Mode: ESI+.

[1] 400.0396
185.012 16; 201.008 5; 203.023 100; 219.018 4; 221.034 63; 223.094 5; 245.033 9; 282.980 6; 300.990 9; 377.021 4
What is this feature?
Unassigned. RT 0.9 min.

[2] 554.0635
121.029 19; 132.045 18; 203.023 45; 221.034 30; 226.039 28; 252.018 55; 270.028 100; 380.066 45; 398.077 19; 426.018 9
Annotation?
Unknown. RT 0.9 min.

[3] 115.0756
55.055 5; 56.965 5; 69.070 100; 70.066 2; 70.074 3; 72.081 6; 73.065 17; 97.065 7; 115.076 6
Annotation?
C6H11O2+; most likely C6H10O2 as [M+H]+. No structure assigned. Likely class: Lactones. RT 0.9 min.
Structure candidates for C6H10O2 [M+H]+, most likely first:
- Caprolactone, O=C1CCCCCO1 27%
- 5-Hexanolide, CC1CCCC(=O)O1 5%
- Gamma-Caprolactone, CCC1CCC(=O)O1 4%
- other 64%
Peaks:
- 55.055 C4H7+ loss of C2H4O2
- 69.070 C5H9+ loss of CH2O2
- 73.065 C4H9O+ loss of C2H2O
- 97.065 C6H9O+ loss of H2O
- 115.076 C6H11O2+ (precursor)

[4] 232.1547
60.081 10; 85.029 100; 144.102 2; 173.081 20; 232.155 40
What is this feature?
Level 3: CAR 4:0 | C11H21NO4 | [M+H]+. RT 0.9 min.
Peaks:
- 60.081 C3H10N+
- 85.029 C4H5O2+
- 173.081 C8H13O4+ loss of C3H9N
- 232.155 C11H22NO4+ (precursor)

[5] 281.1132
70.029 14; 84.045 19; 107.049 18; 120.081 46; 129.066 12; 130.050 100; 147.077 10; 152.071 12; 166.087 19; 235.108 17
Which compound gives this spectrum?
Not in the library, but it fragments like FA 9:4 amide of glutamine offset by +1.9793 = +O -CH2. 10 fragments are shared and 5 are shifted. Likely C13H16N2O5, observed as [M+H]+. The formula is firmer than the structure. RT 1.0 min.
Peaks:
- 84.045 C4H6NO+
- 107.049 C7H7O+
- 120.081 C8H10N+
- 129.066 C5H9N2O2+
- 130.050 C5H8NO3+
- 147.077 C5H11N2O3+
- 152.071 C8H10NO2+
- 235.108 C12H15N2O3+ loss of CH2O2

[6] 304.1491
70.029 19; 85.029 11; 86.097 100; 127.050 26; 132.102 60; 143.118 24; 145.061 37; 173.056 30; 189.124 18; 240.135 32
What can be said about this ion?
C12H22N3O6+; most likely C12H21N3O6 as [M+H]+. No structure assigned. Likely class: Polypeptides. RT 1.0 min.
Structure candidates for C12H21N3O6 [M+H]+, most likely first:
- Asp-Gly-Leu, CC(C)CC(NC(=O)CNC(=O)C(N)CC(=O)O)C(=O)O 16%
- Asp-Gly-Ile, CCC(C)C(NC(=O)CNC(=O)C(N)CC(=O)O)C(=O)O 9%
- other 75%
Peaks:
- 70.029 C3H4NO+
- 85.029 C4H5O2+
- 86.097 C5H12N+
- 127.050 C5H7N2O2+
- 132.102 C6H14NO2+
- 143.118 C7H15N2O+
- 145.061 C5H9N2O3+
- 173.056 C6H9N2O4+
- 189.124 C8H17N2O3+
- 240.135 C11H18N3O3+ loss of CH2O2 + H2O

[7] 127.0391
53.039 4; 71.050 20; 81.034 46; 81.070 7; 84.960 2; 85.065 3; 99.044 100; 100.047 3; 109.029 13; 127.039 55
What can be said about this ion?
Composition C6H7O3+; not identified further. RT 1.0 min.
Peaks:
- 53.039 C4H5+ loss of C2H2O3
- 71.050 C4H7O+ loss of C2O2
- 81.034 C5H5O+ loss of CH2O2
- 99.044 C5H7O2+ loss of CO
- 109.029 C6H5O2+ loss of H2O
- 127.039 C6H7O3+ (precursor)

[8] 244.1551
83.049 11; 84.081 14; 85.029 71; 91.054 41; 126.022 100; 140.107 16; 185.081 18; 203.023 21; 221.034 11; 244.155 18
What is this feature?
acylcarnitine; CAR 5:1; C12H21NO4; [M+H]+. RT 1.0 min.
Peaks:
- 83.049 C5H7O+
- 84.081 C5H10N+
- 85.029 C4H5O2+
- 91.054 C7H7+
- 140.107 C8H14NO+
- 185.081 C9H13O4+ loss of C3H9N
- 244.155 C12H22NO4+ (precursor)

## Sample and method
Organism: Homo sapiens
MS platform: Q Exactive
Clinical group: healthy
Extract: methanol
Material: urine
Method: C18 positive ESI, Q Exactive
Dataset: Amerindians UrbanizationGradient
MassIVE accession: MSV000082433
